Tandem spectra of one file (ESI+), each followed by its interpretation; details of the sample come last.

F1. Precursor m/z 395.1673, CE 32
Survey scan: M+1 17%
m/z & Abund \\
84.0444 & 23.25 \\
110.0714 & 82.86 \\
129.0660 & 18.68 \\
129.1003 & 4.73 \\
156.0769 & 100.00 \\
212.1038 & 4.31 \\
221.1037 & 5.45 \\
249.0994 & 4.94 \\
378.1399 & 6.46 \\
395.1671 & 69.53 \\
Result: Likely formula C16H22N6O6 ([M+H]+, ion C16H23N6O6+). RT = 1.0 min.
Ranked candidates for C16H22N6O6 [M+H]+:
- NC(=O)CCC(NC(=O)C1CCC(=O)N1)C(=O)NC(Cc1cnc[nH]1)C(=O)O (in silico): 0.15
- not listed: 0.85
Peaks:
- 84.0444: C4H6NO+
- 110.0714: C5H8N3+
- 129.0660: C5H9N2O2+
- 156.0769: C6H10N3O2+
- 212.1038: C9H14N3O3+
- 221.1037: C10H13N4O2+
- 378.1399: C16H20N5O6+
- 395.1671: precursor

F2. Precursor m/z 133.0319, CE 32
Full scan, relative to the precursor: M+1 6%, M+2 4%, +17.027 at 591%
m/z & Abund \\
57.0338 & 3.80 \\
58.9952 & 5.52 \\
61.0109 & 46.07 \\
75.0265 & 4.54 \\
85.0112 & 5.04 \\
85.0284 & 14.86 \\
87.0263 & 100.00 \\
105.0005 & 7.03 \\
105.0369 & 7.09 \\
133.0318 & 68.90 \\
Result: Composition C5H9O2S+; not identified further. Class: Lactones. RT = 1.1 min.
Peaks:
- 58.9952: C2H3S+
- 61.0109: C2H5S+
- 75.0265: C3H7S+
- 85.0112: C4H5S+
- 85.0284: C4H5O2+
- 87.0263: C4H7S+
- 105.0005: C3H5O2S+
- 105.0369: C4H9OS+
- 133.0318: precursor

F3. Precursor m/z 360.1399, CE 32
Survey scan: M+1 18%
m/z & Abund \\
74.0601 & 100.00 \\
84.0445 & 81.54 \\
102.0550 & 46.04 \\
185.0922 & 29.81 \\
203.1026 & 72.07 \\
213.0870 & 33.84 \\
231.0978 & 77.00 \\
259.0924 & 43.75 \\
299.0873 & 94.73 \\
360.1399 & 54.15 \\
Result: Composition C14H22N3O8+; not identified further. RT = 1.0 min.
Peaks:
- 74.0601: C3H8NO+
- 84.0445: C4H6NO+
- 102.0550: C4H8NO2+
- 185.0922: C8H13N2O3+
- 203.1026: C8H15N2O4+
- 213.0870: C9H13N2O4+
- 231.0978: C9H15N2O5+
- 259.0924: C10H15N2O6+
- 299.0873: C12H15N2O7+
- 360.1399: precursor

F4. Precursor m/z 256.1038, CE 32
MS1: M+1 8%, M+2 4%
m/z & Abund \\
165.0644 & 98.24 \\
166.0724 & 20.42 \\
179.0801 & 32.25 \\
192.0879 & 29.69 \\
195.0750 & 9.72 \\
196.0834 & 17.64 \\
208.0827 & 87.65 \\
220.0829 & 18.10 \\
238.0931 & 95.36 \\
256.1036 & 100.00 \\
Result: Likely formula C9H13N5O4 ([M+H]+, ion C9H14N5O4+). Class: Pteridines and derivatives. RT = 1.0 min.
Ranked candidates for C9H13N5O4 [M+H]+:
- 7,8-Dihydroneopterin, N=c1nc(O)c2c([nH]1)NCC(C(O)C(O)CO)=N2: 0.20
- Nc1nc2c(c(=O)[nH]1)NCC(C(O)C(O)CO)=N2: 0.06
- not listed: 0.74
Peaks:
- 165.0644: C6H7N5O+•
- 166.0724: C6H8N5O+
- 179.0801: C7H9N5O+•
- 192.0879: C8H10N5O+
- 196.0834: C7H10N5O2+
- 208.0827: C8H10N5O2+
- 220.0829: C9H10N5O2+
- 238.0931: C9H12N5O3+
- 256.1036: precursor

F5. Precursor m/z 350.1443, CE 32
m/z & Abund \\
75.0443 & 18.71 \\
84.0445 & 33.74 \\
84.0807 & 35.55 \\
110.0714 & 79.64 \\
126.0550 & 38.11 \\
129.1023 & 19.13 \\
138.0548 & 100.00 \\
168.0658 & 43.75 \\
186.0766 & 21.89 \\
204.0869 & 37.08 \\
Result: Composition C14H24NO9+; not identified further. RT = 1.1 min.
Peaks:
- 75.0443: C3H7O2+
- 84.0445: C4H6NO+
- 84.0807: C5H10N+
- 126.0550: C6H8NO2+
- 138.0548: C7H8NO2+
- 168.0658: C8H10NO3+
- 186.0766: C8H12NO4+
- 204.0869: C8H14NO5+

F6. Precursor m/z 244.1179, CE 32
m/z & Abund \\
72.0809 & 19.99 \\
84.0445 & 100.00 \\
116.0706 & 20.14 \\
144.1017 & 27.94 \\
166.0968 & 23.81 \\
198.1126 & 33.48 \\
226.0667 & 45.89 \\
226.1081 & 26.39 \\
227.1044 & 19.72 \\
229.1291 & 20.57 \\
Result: Composition C11H18NO5+; not identified further. Class: Carboxylic acids and derivatives. Possibly formed in the source. RT = 1.1 min.
Peaks:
- 72.0809: C4H10N+
- 84.0445: C4H6NO+
- 116.0706: C5H10NO2+
- 144.1017: C7H14NO2+
- 198.1126: C10H16NO3+
- 226.1081: C11H16NO4+

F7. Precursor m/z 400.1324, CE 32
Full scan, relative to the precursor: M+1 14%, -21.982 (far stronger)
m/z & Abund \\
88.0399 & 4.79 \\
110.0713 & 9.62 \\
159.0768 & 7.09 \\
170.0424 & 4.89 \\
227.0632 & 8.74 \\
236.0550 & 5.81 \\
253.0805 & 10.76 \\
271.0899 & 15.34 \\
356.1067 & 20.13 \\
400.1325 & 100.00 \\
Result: Likely formula C14H23N3O9 ([M+Na]+, ion C14H23N3NaO9+). RT = 1.0 min.
Ranked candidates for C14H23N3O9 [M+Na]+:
- Thr-Glu-Glu, CC(O)C(N)C(=O)NC(CCC(=O)O)C(=O)NC(CCC(=O)O)C(=O)O: 0.44
- not listed: 0.56
Peaks:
- 88.0399: C3H6NO2+
- 110.0713: C5H8N3+
- 159.0768: C6H11N2O3+
- 170.0424: C5H9NNaO4+
- 227.0632: C7H12N2NaO5+
- 236.0550: C11H10NO5+
- 253.0805: C9H14N2NaO5+
- 271.0899: C9H16N2NaO6+
- 356.1067: C12H19N3NaO8+
- 400.1325: precursor

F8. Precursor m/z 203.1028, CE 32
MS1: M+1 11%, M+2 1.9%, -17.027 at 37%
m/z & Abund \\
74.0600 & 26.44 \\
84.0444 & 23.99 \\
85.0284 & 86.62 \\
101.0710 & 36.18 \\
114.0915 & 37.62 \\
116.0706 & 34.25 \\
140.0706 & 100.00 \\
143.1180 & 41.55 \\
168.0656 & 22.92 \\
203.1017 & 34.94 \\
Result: Composition C8H15N2O4+; not identified further. RT = 1.0 min.
Peaks:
- 74.0600: C3H8NO+
- 84.0444: C4H6NO+
- 85.0284: C4H5O2+
- 101.0710: C4H9N2O+
- 114.0915: C6H12NO+
- 116.0706: C5H10NO2+
- 140.0706: C7H10NO2+
- 168.0656: C8H10NO3+
- 203.1017: precursor

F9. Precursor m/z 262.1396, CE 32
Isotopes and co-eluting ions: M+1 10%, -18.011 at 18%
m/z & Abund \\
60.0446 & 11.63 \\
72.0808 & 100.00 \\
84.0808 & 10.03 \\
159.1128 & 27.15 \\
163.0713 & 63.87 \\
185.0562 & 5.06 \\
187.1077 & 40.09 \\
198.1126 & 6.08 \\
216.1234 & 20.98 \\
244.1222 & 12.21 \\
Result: Likely formula C10H19N3O5 ([M+H]+, ion C10H20N3O5+). RT = 1.1 min.
Ranked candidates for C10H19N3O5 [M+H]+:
- Val-Ser-Gly, CC(C)C(N)C(=O)NC(CO)C(=O)NCC(=O)O: 0.30
- not listed: 0.70
Peaks:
- 60.0446: C2H6NO+
- 72.0808: C4H10N+
- 84.0808: C5H10N+
- 159.1128: C7H15N2O2+
- 163.0713: C5H11N2O4+
- 185.0562: C7H9N2O4+
- 187.1077: C8H15N2O3+

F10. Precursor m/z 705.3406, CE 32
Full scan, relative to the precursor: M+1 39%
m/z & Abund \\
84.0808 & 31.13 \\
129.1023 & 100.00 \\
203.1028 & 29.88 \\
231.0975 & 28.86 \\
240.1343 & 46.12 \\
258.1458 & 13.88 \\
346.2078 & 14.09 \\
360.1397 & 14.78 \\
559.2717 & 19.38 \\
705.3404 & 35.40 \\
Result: Likely formula C28H48N8O13 ([M+H]+, ion C28H49N8O13+). RT = 1.0 min.
Peaks:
- 84.0808: C5H10N+
- 129.1023: C6H13N2O+
- 203.1028: C8H15N2O4+
- 231.0975: C9H15N2O5+
- 240.1343: C11H18N3O3+
- 346.2078: C14H28N5O5+
- 559.2717: C23H39N6O10+
- 705.3404: precursor

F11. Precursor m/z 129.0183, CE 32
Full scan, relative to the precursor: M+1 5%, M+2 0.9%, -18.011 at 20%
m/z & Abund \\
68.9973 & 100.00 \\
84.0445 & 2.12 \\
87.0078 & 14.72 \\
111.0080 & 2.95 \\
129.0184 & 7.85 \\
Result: Composition C5H5O4+; not identified further. Possibly formed in the source. RT = 1.1 min.
Peaks:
- 68.9973: C3HO2+
- 87.0078: C3H3O3+
- 129.0184: precursor

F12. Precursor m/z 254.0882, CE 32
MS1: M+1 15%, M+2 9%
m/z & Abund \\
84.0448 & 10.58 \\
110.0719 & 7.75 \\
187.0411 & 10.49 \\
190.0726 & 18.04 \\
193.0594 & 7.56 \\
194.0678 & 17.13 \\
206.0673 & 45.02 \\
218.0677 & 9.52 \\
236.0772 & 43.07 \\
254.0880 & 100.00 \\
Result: Likely formula C9H11N5O4 ([M+H]+, ion C9H12N5O4+). Class: Pteridines and derivatives. RT = 1.0 min.
Ranked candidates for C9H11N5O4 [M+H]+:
- Neopterin, Nc1nc(O)c2nc(C(O)C(O)CO)cnc2n1: 0.30
- Nc1nc2nc(C(O)C(O)CO)cnc2c(=O)[nH]1: 0.25
- not listed: 0.45
Peaks:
- 84.0448: C4H6NO+
- 110.0719: C5H8N3+
- 190.0726: C8H8N5O+
- 193.0594: C7H7N5O2+•
- 194.0678: C7H8N5O2+
- 206.0673: C8H8N5O2+
- 218.0677: C9H8N5O2+
- 236.0772: C9H10N5O3+
- 254.0880: precursor

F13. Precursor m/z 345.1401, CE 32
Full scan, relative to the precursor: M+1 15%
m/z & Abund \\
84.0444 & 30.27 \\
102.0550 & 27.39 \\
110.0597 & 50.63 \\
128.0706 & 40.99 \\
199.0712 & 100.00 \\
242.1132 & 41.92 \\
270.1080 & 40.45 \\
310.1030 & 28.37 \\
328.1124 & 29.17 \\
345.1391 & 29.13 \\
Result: Composition C13H21N4O7+; not identified further. RT = 1.0 min.
Peaks:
- 84.0444: C4H6NO+
- 102.0550: C4H8NO2+
- 110.0597: C6H8NO+
- 128.0706: C6H10NO2+
- 199.0712: C8H11N2O4+
- 242.1132: C10H16N3O4+
- 270.1080: C11H16N3O5+
- 310.1030: C13H16N3O6+
- 345.1391: precursor

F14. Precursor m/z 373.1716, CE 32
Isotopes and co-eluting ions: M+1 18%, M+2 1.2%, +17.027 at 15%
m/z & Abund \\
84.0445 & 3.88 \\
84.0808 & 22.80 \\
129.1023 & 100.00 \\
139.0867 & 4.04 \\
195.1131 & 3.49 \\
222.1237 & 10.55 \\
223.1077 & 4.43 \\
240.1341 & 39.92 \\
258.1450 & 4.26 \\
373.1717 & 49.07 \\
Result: Composition C15H25N4O7+; not identified further. RT = 1.0 min.
Ranked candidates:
- Glu-Lys-Asp, NCCCCC(NC(=O)C(N)CCC(=O)O)C(=O)NC(CC(=O)O)C(=O)O as [M+H-H2O]+: 0.18
- NCCCCC(NC(=O)C1CCC(=O)N1)C(=O)NC(CC(=O)O)C(=O)O as [M+H]+ (in silico): 0.05
- not listed: 0.77
Peaks:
- 84.0808: C5H10N+
- 129.1023: C6H13N2O+
- 139.0867: C7H11N2O+
- 222.1237: C11H16N3O2+
- 223.1077: C11H15N2O3+
- 240.1341: C11H18N3O3+
- 258.1450: C11H20N3O4+
- 373.1717: precursor

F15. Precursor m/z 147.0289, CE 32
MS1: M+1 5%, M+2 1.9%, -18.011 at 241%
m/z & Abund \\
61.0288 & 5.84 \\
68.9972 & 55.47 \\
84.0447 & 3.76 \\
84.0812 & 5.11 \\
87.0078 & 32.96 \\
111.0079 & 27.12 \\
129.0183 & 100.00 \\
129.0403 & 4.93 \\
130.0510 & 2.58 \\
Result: Composition C5H7O5+; not identified further. Possibly formed in the source. RT = 1.1 min.
Peaks:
- 61.0288: C2H5O2+
- 68.9972: C3HO2+
- 87.0078: C3H3O3+
- 111.0079: C5H3O3+
- 129.0183: C5H5O4+

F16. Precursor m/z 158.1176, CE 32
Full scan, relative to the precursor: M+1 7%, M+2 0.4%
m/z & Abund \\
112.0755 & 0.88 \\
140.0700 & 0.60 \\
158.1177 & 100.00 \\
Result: Composition C8H16NO2+; not identified further. RT = 1.0 min.
Peaks:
- 112.0755: C6H10NO+
- 158.1177: precursor

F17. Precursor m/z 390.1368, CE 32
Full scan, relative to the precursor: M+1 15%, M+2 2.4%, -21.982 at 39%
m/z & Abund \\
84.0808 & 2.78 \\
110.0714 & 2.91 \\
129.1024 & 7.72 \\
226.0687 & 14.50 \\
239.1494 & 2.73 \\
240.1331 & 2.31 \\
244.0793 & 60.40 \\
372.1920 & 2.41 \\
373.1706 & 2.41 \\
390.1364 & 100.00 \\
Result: Likely formula C14H25NO10 ([M+Na]+, ion C14H25NNaO10+). Class: Organooxygen compounds. RT = 1.0 min.
Ranked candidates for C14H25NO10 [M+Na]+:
- CC(=O)NC1C(O)OC(CO)C(O)C1OC1OC(C)C(O)C(O)C1O: 0.24
- CC(=O)NC1C(OC2OC(C)C(O)C(O)C2O)OC(CO)C(O)C1O: 0.11
- alpha-Fucp-(1->4)-GlcpNAc, CC(=O)NC1C(O)OC(CO)C(OC2OC(C)C(O)C(O)C2O)C1O: 0.03
- not listed: 0.62
Peaks:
- 84.0808: C5H10N+
- 226.0687: C8H13NNaO5+
- 239.1494: C10H23O6+
- 244.0793: C8H15NNaO6+
- 390.1364: precursor

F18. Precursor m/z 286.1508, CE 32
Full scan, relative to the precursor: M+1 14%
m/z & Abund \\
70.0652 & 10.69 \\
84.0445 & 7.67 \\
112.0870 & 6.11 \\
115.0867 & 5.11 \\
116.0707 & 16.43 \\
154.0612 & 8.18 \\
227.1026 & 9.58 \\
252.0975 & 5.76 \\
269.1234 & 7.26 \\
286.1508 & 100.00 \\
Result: Composition C11H20N5O4+; not identified further. Class: Carboxylic acids and derivatives. RT = 1.1 min.
Peaks:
- 70.0652: C4H8N+
- 84.0445: C4H6NO+
- 112.0870: C5H10N3+
- 115.0867: C5H11N2O+
- 116.0707: C5H10NO2+
- 154.0612: C6H8N3O2+
- 227.1026: C10H15N2O4+
- 286.1508: precursor

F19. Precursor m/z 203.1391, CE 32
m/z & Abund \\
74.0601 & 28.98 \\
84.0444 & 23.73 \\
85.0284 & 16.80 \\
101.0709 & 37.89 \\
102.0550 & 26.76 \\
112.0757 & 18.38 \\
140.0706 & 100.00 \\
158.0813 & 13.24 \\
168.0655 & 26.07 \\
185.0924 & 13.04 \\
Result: Composition C9H19N2O3+; not identified further. RT = 1.0 min.
Peaks:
- 74.0601: C3H8NO+
- 84.0444: C4H6NO+
- 85.0284: C4H5O2+
- 101.0709: C4H9N2O+
- 102.0550: C4H8NO2+
- 112.0757: C6H10NO+
- 140.0706: C7H10NO2+
- 158.0813: C7H12NO3+

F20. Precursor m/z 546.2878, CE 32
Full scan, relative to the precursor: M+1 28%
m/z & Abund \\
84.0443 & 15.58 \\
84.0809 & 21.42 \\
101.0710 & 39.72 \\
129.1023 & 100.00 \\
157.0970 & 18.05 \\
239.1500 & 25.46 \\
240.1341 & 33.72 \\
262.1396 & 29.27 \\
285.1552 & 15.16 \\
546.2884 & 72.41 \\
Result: Likely formula C22H39N7O9 ([M+H]+, ion C22H40N7O9+). Class: Carboxylic acids and derivatives. RT = 1.1 min.
Ranked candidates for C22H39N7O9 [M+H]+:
- CC(C)C(NC(=O)CN)C(=O)NC(CCC(N)=O)C(=O)NC(CCCCN)C(=O)NC(CC(=O)O)C(=O)O (in silico): 0.12
- not listed: 0.88
Peaks:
- 84.0443: C4H6NO+
- 84.0809: C5H10N+
- 101.0710: C4H9N2O+
- 129.1023: C6H13N2O+
- 157.0970: C7H13N2O2+
- 240.1341: C11H18N3O3+
- 262.1396: C10H20N3O5+
- 546.2884: precursor

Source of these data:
Source: Homo sapiens
Instrument: Thermo Q Exactive HF-X Orbitrap
Preparation in this study: Seminal plasma (50 µL) extracted with methanol containing tryptophan-d5, dried, reconstituted in water-methanol; reversed-phase UPLC HSS T3 C18, Q Exactive HF-X Orbitrap.
This injection: birth outcome: Not-live birth; clinical group: normal semen quality; material: seminal plasma; seminal quality: NSQ; chromatography: Reversed phase; Acquity UPLC HSS T3 C18 (100 x 2.1mm, 1.8um)
Title: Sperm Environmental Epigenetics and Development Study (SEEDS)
